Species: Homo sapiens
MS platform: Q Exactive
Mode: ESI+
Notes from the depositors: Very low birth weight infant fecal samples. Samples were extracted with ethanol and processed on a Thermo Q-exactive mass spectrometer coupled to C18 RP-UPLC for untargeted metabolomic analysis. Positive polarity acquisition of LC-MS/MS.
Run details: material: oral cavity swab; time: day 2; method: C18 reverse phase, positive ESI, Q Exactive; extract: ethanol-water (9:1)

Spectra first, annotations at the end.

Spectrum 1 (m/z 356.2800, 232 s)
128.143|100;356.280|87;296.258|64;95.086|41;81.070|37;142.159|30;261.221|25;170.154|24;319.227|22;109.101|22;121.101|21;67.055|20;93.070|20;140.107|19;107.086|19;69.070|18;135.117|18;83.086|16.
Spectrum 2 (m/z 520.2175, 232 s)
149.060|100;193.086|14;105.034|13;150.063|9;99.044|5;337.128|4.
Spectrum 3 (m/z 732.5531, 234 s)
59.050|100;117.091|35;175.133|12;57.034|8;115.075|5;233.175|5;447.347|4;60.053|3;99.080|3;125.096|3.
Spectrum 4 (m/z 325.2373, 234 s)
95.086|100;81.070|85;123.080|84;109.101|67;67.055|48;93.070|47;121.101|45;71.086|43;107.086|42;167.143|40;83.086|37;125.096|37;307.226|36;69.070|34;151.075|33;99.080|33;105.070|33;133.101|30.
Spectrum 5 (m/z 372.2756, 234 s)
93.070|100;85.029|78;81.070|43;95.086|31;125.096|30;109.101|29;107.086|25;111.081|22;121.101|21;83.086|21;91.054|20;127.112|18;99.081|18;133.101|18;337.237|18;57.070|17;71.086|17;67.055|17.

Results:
1 (356.2800): Best ion formula, uncertain: C20H38NO4+.
Fragment ions: 67.055 C5H7+; 69.070 C5H9+; 81.070 C6H9+; 83.086 C6H11+; 93.070 C7H9+; 95.086 C7H11+; 107.086 C8H11+; 109.101 C8H13+; 121.101 C9H13+; 128.143 C8H18N+; 135.117 C10H15+; 140.107 C8H14NO+; 142.159 C9H20N+; 170.154 C10H20NO+; 261.221 C18H29O+ loss of C2H9NO3; 296.258 C18H34NO2+ loss of C2H4O2; 356.280 precursor
2 (520.2175): Ion C26H34NO10+, likely [M+NH4]+ of C26H30O10; structure open. Likely class: Benzene and substituted derivatives.
Possible structures for C26H30O10 [M+NH4]+ (probability): O=C(CCC(=O)OCCOCCOC(=O)c1ccccc1)OCCOCCOC(=O)c1ccccc1 (in silico), p=0.23; something else, p=0.77
Fragment ions: 99.044 C5H7O2+; 105.034 C7H5O+; 149.060 C9H9O2+; 193.086 C11H13O3+
3 (732.5531): PPG (12), CC(O)COC(C)COC(C)COC(C)COC(C)COC(C)COC(C)COC(C)COC(C)COC(C)COC(C)COC(C)CO; C36H74O13, [M+NH4]+. No standard was run. Likely class: Organooxygen compounds. (p = 0.94).
Possible structures for C36H74O13 [M+NH4]+ (probability): PPG (12), CC(O)COC(C)COC(C)COC(C)COC(C)COC(C)COC(C)COC(C)COC(C)COC(C)COC(C)COC(C)CO, p=0.94; something else, p=0.06
Fragment ions: 57.034 C3H5O+; 59.050 C3H7O+; 115.075 C6H11O2+; 117.091 C6H13O2+; 175.133 C9H19O3+; 233.175 C12H25O4+
4 (325.2373): Level 3: related to FA 18:3;O, with +CH2O (+30.0106 Da). (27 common, 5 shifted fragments) Ion C19H33O4+, neutral C19H32O4. The formula is firmer than the structure.
Fragment ions: 67.055 C5H7+; 69.070 C5H9+; 71.086 C5H11+; 81.070 C6H9+; 83.086 C6H11+; 93.070 C7H9+; 95.086 C7H11+; 99.080 C6H11O+; 105.070 C8H9+; 107.086 C8H11+; 109.101 C8H13+; 121.101 C9H13+; 125.096 C8H13O+; 133.101 C10H13+; 307.226 C19H31O3+ loss of H2O
5 (372.2756): Best ion formula, uncertain: C20H38NO5+. (p = 0.78).
Fragment ions: 57.070 C4H9+; 67.055 C5H7+; 71.086 C5H11+; 81.070 C6H9+; 83.086 C6H11+; 85.029 C4H5O2+; 91.054 C7H7+; 93.070 C7H9+; 95.086 C7H11+; 99.081 C6H11O+; 107.086 C8H11+; 109.101 C8H13+; 111.081 C7H11O+; 121.101 C9H13+; 125.096 C8H13O+; 127.112 C8H15O+; 133.101 C10H13+; 337.237 C20H33O4+ loss of H2O + NH3
